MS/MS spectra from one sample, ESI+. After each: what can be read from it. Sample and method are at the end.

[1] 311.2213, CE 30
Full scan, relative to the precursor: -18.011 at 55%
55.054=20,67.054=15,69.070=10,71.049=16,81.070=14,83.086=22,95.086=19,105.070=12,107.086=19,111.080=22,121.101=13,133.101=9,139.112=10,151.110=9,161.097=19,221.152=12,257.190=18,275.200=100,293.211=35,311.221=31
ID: Ion formula C18H31O4+; adduct and structure open. It comes off at 712 s.
Fragment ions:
- 311.221 = precursor
- 293.211 = C18H29O3+ (H2O lost)
- 275.200 = C18H27O2+ (2 H2O lost)
- 257.190 = C18H25O+ (3 H2O lost)
- 161.097 = C11H13O+
- 139.112 = C9H15O+
- 133.101 = C10H13+
- 121.101 = C9H13+
- 111.080 = C7H11O+
- 107.086 = C8H11+
- 105.070 = C8H9+
- 95.086 = C7H11+
- 83.086 = C6H11+
- 81.070 = C6H9+
- 71.049 = C4H7O+
- 69.070 = C5H9+
- 67.054 = C5H7+
- 55.054 = C4H7+

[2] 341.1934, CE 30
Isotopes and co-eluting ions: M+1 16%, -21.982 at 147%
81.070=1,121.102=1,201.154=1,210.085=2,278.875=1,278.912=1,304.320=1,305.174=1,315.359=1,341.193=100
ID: Ion C16H30NaO6+, likely [M+Na]+ of C16H30O6; structure open. This ion alone may not settle the call. It comes off at 712 s.
Fragment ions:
- 341.193 = precursor
- 121.102 = C9H13+
- 81.070 = C6H9+

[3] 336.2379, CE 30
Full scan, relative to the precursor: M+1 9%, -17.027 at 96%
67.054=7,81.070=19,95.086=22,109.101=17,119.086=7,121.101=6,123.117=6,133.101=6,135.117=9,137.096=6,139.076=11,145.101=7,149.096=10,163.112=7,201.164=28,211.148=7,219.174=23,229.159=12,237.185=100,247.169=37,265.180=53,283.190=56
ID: Ion C16H34NO6+, likely [M+NH4]+ of C16H30O6; structure open. Likely class: Fatty Acyls. It comes off at 713 s.
Possible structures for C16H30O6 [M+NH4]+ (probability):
- 7,8-dihydroxyhexadecanedioic acid, O=C(O)CCCCCCCC(O)C(O)CCCCCC(=O)O, p=0.14
- other, p=0.86
Fragment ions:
- 283.190 = C16H27O4+ (2 H2O + NH3 lost)
- 265.180 = C16H25O3+ (H9NO3 lost)
- 247.169 = C16H23O2+ (H11NO4 lost)
- 237.185 = C15H25O2+ (CH9NO4 lost)
- 219.174 = C15H23O+
- 201.164 = C15H21+
- 163.112 = C11H15O+
- 149.096 = C10H13O+
- 145.101 = C11H13+
- 139.076 = C8H11O2+
- 137.096 = C9H13O+
- 135.117 = C10H15+
- 133.101 = C10H13+
- 123.117 = C9H15+
- 121.101 = C9H13+
- 119.086 = C9H11+
- 109.101 = C8H13+
- 95.086 = C7H11+
- 81.070 = C6H9+
- 67.054 = C5H7+

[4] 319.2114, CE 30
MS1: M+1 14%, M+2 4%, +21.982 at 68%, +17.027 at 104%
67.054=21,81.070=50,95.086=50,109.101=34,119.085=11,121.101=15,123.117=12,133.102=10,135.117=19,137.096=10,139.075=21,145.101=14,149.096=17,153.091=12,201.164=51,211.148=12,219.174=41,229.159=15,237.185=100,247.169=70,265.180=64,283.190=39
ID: Ion C16H31O6+, likely [M+H]+ of C16H30O6; structure open. Likely class: Fatty Acyls. It comes off at 713 s.
Possible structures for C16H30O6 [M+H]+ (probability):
- 7,8-dihydroxyhexadecanedioic acid, O=C(O)CCCCCCCC(O)C(O)CCCCCC(=O)O, p=0.23
- other, p=0.77
Fragment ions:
- 283.190 = C16H27O4+ (2 H2O lost)
- 265.180 = C16H25O3+ (3 H2O lost)
- 247.169 = C16H23O2+ (H8O4 lost)
- 237.185 = C15H25O2+ (CH6O4 lost)
- 229.159 = C16H21O+ (H10O5 lost)
- 219.174 = C15H23O+
- 201.164 = C15H21+
- 153.091 = C9H13O2+
- 149.096 = C10H13O+
- 145.101 = C11H13+
- 139.075 = C8H11O2+
- 137.096 = C9H13O+
- 135.117 = C10H15+
- 133.102 = C10H13+
- 123.117 = C9H15+
- 121.101 = C9H13+
- 119.085 = C9H11+
- 109.101 = C8H13+
- 95.086 = C7H11+
- 81.070 = C6H9+
- 67.054 = C5H7+

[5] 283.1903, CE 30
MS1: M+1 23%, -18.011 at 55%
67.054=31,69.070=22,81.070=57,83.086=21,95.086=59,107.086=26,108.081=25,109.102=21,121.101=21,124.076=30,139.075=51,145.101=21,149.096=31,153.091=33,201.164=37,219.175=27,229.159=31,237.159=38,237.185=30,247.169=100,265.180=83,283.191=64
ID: Ion formula C16H27O4+; adduct and structure open. Co-elutes with scan 3, which gives this ion as a fragment: possibly formed in the source. It comes off at 714 s.
Fragment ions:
- 283.191 = precursor
- 265.180 = C16H25O3+ (H2O lost)
- 247.169 = C16H23O2+ (2 H2O lost)
- 237.185 = C15H25O2+ (CH2O2 lost)
- 229.159 = C16H21O+ (3 H2O lost)
- 219.175 = C15H23O+ (CH2O2 + H2O lost)
- 201.164 = C15H21+ (CH6O4 lost)
- 153.091 = C9H13O2+
- 149.096 = C10H13O+
- 145.101 = C11H13+
- 139.075 = C8H11O2+
- 121.101 = C9H13+
- 109.102 = C8H13+
- 107.086 = C8H11+
- 95.086 = C7H11+
- 83.086 = C6H11+
- 81.070 = C6H9+
- 69.070 = C5H9+
- 67.054 = C5H7+

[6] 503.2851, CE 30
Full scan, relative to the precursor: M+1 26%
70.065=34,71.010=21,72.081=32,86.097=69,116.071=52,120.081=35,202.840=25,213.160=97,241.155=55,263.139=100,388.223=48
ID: Ion formula C26H39N4O6+; adduct and structure open. It comes off at 714 s.
Fragment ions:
- 388.223 = C21H30N3O4+
- 263.139 = C14H19N2O3+
- 241.155 = C12H21N2O3+
- 213.160 = C11H21N2O2+
- 120.081 = C8H10N+
- 116.071 = C5H10NO2+
- 86.097 = C5H12N+
- 72.081 = C4H10N+
- 70.065 = C4H8N+

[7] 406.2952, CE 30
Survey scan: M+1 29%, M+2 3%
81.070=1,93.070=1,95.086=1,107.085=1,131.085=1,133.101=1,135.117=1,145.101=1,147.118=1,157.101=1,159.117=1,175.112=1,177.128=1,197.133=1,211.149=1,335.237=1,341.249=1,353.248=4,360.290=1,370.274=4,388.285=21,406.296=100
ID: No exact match. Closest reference: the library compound, COC(=O)CCC(C)C1CCC2C3CC(=O)C4CC(O)CCC4(C)C3CCC12C ([M+H]+ 405.2999), shifted by +0.9952 (+N -CH). (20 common, 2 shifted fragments) So [M+H]+ of C24H39NO4. Treat the relationship as a lead only. It comes off at 715 s.
Fragment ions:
- 406.296 = precursor
- 388.285 = C24H38NO3+ (H2O lost)
- 370.274 = C24H36NO2+ (2 H2O lost)
- 177.128 = C12H17O+
- 175.112 = C12H15O+
- 159.117 = C12H15+
- 157.101 = C12H13+
- 147.118 = C11H15+
- 145.101 = C11H13+
- 135.117 = C10H15+
- 133.101 = C10H13+
- 131.085 = C10H11+
- 107.085 = C8H11+
- 95.086 = C7H11+
- 93.070 = C7H9+
- 81.070 = C6H9+

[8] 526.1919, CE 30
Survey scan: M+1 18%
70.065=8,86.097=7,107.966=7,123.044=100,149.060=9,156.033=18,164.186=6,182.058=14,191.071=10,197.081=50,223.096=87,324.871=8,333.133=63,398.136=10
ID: Ion formula C24H32NO12+; adduct and structure open. Likely class: Isoflavonoids. It comes off at 715 s.
Fragment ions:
- 398.136 = C22H22O7+•
- 333.133 = C18H21O6+
- 223.096 = C12H15O4+
- 197.081 = C10H13O4+
- 191.071 = C11H11O3+
- 182.058 = C9H10O4+•
- 149.060 = C9H9O2+
- 123.044 = C7H7O2+

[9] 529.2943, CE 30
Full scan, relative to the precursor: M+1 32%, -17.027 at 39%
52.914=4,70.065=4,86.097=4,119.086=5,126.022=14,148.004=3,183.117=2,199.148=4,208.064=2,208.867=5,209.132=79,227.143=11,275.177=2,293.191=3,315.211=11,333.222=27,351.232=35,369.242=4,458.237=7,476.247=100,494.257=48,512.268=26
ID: Ion C26H45N2O7S+, likely [M+NH4]+ of C26H41NO7S; structure open. Likely class: Steroids and steroid derivatives. It comes off at 716 s.
Possible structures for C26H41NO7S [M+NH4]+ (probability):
- CC(CCC(=O)NCCS(=O)(=O)O)C1CCC2C3C(=O)CC4CC(=O)CCC4(C)C3CC(O)C12C (in silico), p=0.13
- other, p=0.87
Fragment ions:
- 512.268 = C26H42NO7S+ (NH3 lost)
- 494.257 = C26H40NO6S+ (H2O + NH3 lost)
- 476.247 = C26H38NO5S+ (2 H2O + NH3 lost)
- 458.237 = C26H36NO4S+ (H9NO3 lost)
- 227.143 = C16H19O+
- 126.022 = C2H8NO3S+
- 119.086 = C9H11+
- 86.097 = C5H12N+
- 70.065 = C4H8N+

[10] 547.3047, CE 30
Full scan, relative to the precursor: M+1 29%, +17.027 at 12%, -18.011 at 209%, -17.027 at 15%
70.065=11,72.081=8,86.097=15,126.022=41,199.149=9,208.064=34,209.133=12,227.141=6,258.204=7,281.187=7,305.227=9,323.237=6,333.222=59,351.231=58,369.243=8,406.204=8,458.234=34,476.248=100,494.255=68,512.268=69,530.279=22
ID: Ion C26H47N2O8S+, likely [M+NH4]+ of C26H43NO8S; structure open. Likely class: Steroids and steroid derivatives. It comes off at 717 s.
Fragment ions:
- 530.279 = C26H44NO8S+ (NH3 lost)
- 512.268 = C26H42NO7S+ (H2O + NH3 lost)
- 476.248 = C26H38NO5S+ (H9NO3 lost)
- 458.234 = C23H38O7S+•
- 208.064 = C7H14NO4S+
- 199.149 = C15H19+
- 126.022 = C2H8NO3S+
- 86.097 = C5H12N+
- 72.081 = C4H10N+
- 70.065 = C4H8N+

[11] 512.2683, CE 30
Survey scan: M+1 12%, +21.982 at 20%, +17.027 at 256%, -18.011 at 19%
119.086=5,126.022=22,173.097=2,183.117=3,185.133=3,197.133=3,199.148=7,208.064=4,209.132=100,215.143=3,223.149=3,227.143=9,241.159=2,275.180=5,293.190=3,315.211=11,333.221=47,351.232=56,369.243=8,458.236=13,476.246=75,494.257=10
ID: Ion formula C26H42NO7S+; adduct and structure open. Likely class: Steroids and steroid derivatives. It comes off at 717 s.
Fragment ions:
- 494.257 = C26H40NO6S+ (H2O lost)
- 476.246 = C26H38NO5S+ (2 H2O lost)
- 458.236 = C26H36NO4S+ (3 H2O lost)
- 369.243 = C24H33O3+
- 351.232 = C24H31O2+
- 333.221 = C24H29O+
- 315.211 = C24H27+
- 275.180 = C21H23+
- 227.143 = C16H19O+
- 209.132 = C16H17+
- 199.148 = C15H19+
- 126.022 = C2H8NO3S+
- 119.086 = C9H11+

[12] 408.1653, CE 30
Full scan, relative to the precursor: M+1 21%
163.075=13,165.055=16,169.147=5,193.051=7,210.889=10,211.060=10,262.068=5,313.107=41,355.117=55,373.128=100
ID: Ion C20H26NO8+, likely [M+NH4]+ of C20H22O8; structure open. It comes off at 718 s.
Fragment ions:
- 373.128 = C20H21O7+ (H2O + NH3 lost)
- 355.117 = C20H19O6+ (2 H2O + NH3 lost)
- 313.107 = C18H17O5+ (C2H9NO3 lost)
- 211.060 = C10H11O5+
- 165.055 = C9H9O3+
- 163.075 = C10H11O2+

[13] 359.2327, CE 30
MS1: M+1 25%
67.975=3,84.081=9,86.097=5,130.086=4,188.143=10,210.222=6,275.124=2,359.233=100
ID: Best formula C21H30N2O3 as [M+H]+; not identified further. It comes off at 718 s.
Fragment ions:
- 359.233 = precursor
- 188.143 = C13H18N+
- 130.086 = C6H12NO2+
- 86.097 = C5H12N+
- 84.081 = C5H10N+

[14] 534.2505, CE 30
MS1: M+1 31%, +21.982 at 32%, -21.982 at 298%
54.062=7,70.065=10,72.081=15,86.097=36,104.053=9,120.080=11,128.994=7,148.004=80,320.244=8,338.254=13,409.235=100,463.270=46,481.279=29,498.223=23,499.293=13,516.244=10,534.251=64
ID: Ion C26H41NNaO7S+, likely [M+Na]+ of C26H41NO7S; structure open. Likely class: Steroids and steroid derivatives. It comes off at 719 s.
Fragment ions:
- 534.251 = precursor
- 463.270 = C26H39O7+ (H2NNaS lost)
- 409.235 = C24H34NaO4+
- 338.254 = C16H36NO6+
- 320.244 = C16H34NO5+
- 120.080 = C8H10N+
- 104.053 = C4H10NS+
- 86.097 = C5H12N+
- 72.081 = C4H10N+
- 70.065 = C4H8N+

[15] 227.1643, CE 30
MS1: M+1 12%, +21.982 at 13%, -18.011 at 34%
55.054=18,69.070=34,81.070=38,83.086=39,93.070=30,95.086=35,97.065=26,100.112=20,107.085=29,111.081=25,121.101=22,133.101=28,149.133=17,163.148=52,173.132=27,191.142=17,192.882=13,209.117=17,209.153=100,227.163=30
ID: Ion formula C13H23O3+; adduct and structure open. It comes off at 720 s.
Fragment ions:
- 227.163 = precursor
- 209.153 = C13H21O2+ (H2O lost)
- 191.142 = C13H19O+ (2 H2O lost)
- 173.132 = C13H17+ (3 H2O lost)
- 163.148 = C12H19+ (CH2O2 + H2O lost)
- 149.133 = C11H17+ (C2H6O3 lost)
- 133.101 = C10H13+ (C3H10O3 lost)
- 121.101 = C9H13+
- 111.081 = C7H11O+
- 107.085 = C8H11+
- 97.065 = C6H9O+
- 95.086 = C7H11+
- 93.070 = C7H9+
- 83.086 = C6H11+
- 81.070 = C6H9+
- 69.070 = C5H9+
- 55.054 = C4H7+

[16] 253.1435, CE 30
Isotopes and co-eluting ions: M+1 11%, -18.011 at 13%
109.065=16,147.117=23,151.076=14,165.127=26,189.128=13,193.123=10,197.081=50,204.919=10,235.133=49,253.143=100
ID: Best ion formula, uncertain: C14H21O4+. It comes off at 720 s.
Fragment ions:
- 253.143 = precursor
- 235.133 = C14H19O3+ (H2O lost)
- 197.081 = C10H13O4+ (C4H8 lost)
- 193.123 = C12H17O2+ (C2H4O2 lost)
- 189.128 = C13H17O+ (CH2O2 + H2O lost)
- 165.127 = C11H17O+ (C3H4O3 lost)
- 151.076 = C9H11O2+
- 147.117 = C11H15+
- 109.065 = C7H9O+

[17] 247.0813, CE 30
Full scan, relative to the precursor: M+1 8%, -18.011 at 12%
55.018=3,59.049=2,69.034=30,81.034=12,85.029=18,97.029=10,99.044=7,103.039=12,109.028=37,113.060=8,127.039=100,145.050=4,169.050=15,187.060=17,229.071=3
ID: Ion formula C10H15O7+; adduct and structure open. It comes off at 721 s.
Possible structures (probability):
- CC(=O)OC1C2COC(O2)C(OC(C)=O)C1O as [M+H]+, p=0.09
- cellulose acetate, CC(=O)OCC1OC(O)C(OC(C)=O)C(O)C1O as [M+H-H2O]+, p=0.05
- CC(=O)OC1C2OCC(O2)C(O)C1OC(C)=O as [M+H]+, p=0.04
- CC(=O)OCC1OC(O)(COC(C)=O)C(O)C1O as [M+H-H2O]+, p=0.04
- other, p=0.78
Fragment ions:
- 187.060 = C8H11O5+ (C2H4O2 lost)
- 169.050 = C8H9O4+ (C2H6O3 lost)
- 145.050 = C6H9O4+
- 127.039 = C6H7O3+
- 113.060 = C6H9O2+
- 109.028 = C6H5O2+
- 103.039 = C4H7O3+
- 99.044 = C5H7O2+
- 97.029 = C5H5O2+
- 85.029 = C4H5O2+
- 81.034 = C5H5O+
- 69.034 = C4H5O+

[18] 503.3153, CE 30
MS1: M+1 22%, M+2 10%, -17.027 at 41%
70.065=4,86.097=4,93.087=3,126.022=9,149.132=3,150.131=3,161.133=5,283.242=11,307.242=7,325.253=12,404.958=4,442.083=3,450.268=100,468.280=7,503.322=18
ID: [M+NH4]+ of C25H43NO6S: CC(CC(=O)NCCS(=O)(=O)O)C1CCC2C3C(O)CC4CC(O)CCC4(C)C3CCC12C, or an isomer much like it. Likely class: Steroids and steroid derivatives. It comes off at 721 s.
Possible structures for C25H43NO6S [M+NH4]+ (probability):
- CC(CC(=O)NCCS(=O)(=O)O)C1CCC2C3C(O)CC4CC(O)CCC4(C)C3CCC12C, p=0.42
- CC(CC(=O)NCCS(=O)(=O)O)C1CCC2C1C(C)CC1C2C(O)CC2CC(O)CCC21C, p=0.12
- CC12CCC(O)CC1CCC1C2CC(O)C2(C)C(CCCC(=O)NCCS(=O)(=O)O)CCC12, p=0.06
- other, p=0.40
Fragment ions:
- 450.268 = C25H40NO4S+ (2 H2O + NH3 lost)
- 325.253 = C23H33O+
- 161.133 = C12H17+
- 126.022 = C2H8NO3S+
- 86.097 = C5H12N+

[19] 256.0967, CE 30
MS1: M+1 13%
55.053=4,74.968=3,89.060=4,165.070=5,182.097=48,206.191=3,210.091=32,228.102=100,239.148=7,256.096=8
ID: Ion C15H14NO3+, likely [M+H]+ of C15H13NO3; structure open. It comes off at 721 s.
Possible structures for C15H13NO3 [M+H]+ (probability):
- O=Cc1ccc2n1C(Cc1ccccc1)C(=O)OC2, p=0.31
- other, p=0.69
Fragment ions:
- 256.096 = precursor
- 228.102 = C14H14NO2+ (CO lost)
- 210.091 = C14H12NO+ (CH2O2 lost)
- 182.097 = C13H12N+ (C2H2O3 lost)
- 165.070 = C13H9+ (C2H5NO3 lost)

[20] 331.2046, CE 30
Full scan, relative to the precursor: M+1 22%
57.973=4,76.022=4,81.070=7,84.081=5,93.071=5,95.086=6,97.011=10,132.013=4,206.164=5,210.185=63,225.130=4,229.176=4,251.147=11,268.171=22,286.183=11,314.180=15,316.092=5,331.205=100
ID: Ion formula C16H31N2O3S+; adduct and structure open. Likely class: Carboxylic acids and derivatives. It comes off at 722 s.
Fragment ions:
- 331.205 = precursor
- 314.180 = C16H28NO3S+ (NH3 lost)
- 286.183 = C15H28NO2S+ (CH3NO lost)
- 251.147 = C15H23OS+ (CH8N2O2 lost)
- 210.185 = C13H24NO+
- 97.011 = C5H5S+
- 95.086 = C7H11+
- 93.071 = C7H9+
- 84.081 = C5H10N+
- 81.070 = C6H9+
- 76.022 = C2H6NS+

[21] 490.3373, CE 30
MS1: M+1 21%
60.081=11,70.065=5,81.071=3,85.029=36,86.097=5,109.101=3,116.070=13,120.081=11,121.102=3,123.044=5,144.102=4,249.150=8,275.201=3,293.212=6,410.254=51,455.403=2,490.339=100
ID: Ion formula C25H48NO8+; adduct and structure open. Likely class: Fatty Acyls. It comes off at 725 s.
Fragment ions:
- 490.339 = precursor
- 410.254 = C22H36NO6+ (C3H12O2 lost)
- 249.150 = C15H21O3+
- 144.102 = C7H14NO2+
- 123.044 = C7H7O2+
- 121.102 = C9H13+
- 120.081 = C8H10N+
- 116.070 = C5H10NO2+
- 109.101 = C8H13+
- 86.097 = C5H12N+
- 85.029 = C4H5O2+
- 81.071 = C6H9+
- 70.065 = C4H8N+
- 60.081 = C3H10N+

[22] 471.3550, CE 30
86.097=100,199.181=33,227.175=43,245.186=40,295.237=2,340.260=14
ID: Ion C24H47N4O5+, likely [M+H]+ of C24H46N4O5; structure open. It comes off at 727 s.
Fragment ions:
- 340.260 = C18H34N3O3+
- 245.186 = C12H25N2O3+
- 227.175 = C12H23N2O2+
- 199.181 = C11H23N2O+
- 86.097 = C5H12N+

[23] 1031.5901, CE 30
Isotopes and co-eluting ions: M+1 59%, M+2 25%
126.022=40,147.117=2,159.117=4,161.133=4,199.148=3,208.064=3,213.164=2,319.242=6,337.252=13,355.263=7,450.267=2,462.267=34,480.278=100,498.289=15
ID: Ion formula C52H91N2O14S2+; adduct and structure open. Likely class: Steroids and steroid derivatives. It comes off at 728 s.
Possible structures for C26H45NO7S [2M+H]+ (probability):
- taurohyocholic acid, CC(CCC(=O)NCCS(=O)(=O)O)C1CCC2C3C(O)C(O)C4CC(O)CCC4(C)C3CCC12C, p=0.30
- other, p=0.70
Fragment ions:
- 498.289 = C26H44NO6S+
- 480.278 = C26H42NO5S+
- 462.267 = C26H40NO4S+
- 355.263 = C24H35O2+
- 159.117 = C12H15+
- 126.022 = C2H8NO3S+

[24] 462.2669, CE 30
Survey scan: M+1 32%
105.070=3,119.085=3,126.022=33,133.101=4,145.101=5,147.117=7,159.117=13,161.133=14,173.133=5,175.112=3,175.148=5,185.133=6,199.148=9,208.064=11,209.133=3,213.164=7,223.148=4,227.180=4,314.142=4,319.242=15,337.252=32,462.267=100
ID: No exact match. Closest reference: taurohyocholic acid, CC(CCC(=O)NCCS(=O)(=O)O)C1CCC2C3C(O)C(O)C4CC(O)CCC4(C)C3CCC12C ([M+H-2H2O]+ 480.2778), shifted by -18.0106 (-H2O). 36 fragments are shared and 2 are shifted. That gives C26H40NO4S+. The link is tentative. May be an in-source fragment of scan 23. It comes off at 728 s.
Fragment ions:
- 462.267 = precursor
- 337.252 = C24H33O+
- 319.242 = C24H31+
- 314.142 = C15H24NO4S+
- 227.180 = C17H23+
- 223.148 = C17H19+
- 213.164 = C16H21+
- 209.133 = C16H17+
- 208.064 = C7H14NO4S+
- 199.148 = C15H19+
- 185.133 = C14H17+
- 175.148 = C13H19+
- 175.112 = C12H15O+
- 173.133 = C13H17+
- 161.133 = C12H17+
- 159.117 = C12H15+
- 147.117 = C11H15+
- 145.101 = C11H13+
- 133.101 = C10H13+
- 126.022 = C2H8NO3S+
- 119.085 = C9H11+
- 105.070 = C8H9+

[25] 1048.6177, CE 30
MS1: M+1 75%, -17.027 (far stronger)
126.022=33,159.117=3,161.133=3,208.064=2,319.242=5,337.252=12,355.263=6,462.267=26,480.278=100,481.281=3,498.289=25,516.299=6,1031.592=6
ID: Ion formula C52H94N3O14S2+; adduct and structure open. This ion alone may not settle the call. It comes off at 728 s.
Fragment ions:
- 1031.592 = C52H91N2O14S2+ (NH3 lost)
- 498.289 = C26H44NO6S+
- 480.278 = C26H42NO5S+
- 355.263 = C24H35O2+
- 126.022 = C2H8NO3S+

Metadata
Instrument: Thermo Q Exactive Orbitrap
This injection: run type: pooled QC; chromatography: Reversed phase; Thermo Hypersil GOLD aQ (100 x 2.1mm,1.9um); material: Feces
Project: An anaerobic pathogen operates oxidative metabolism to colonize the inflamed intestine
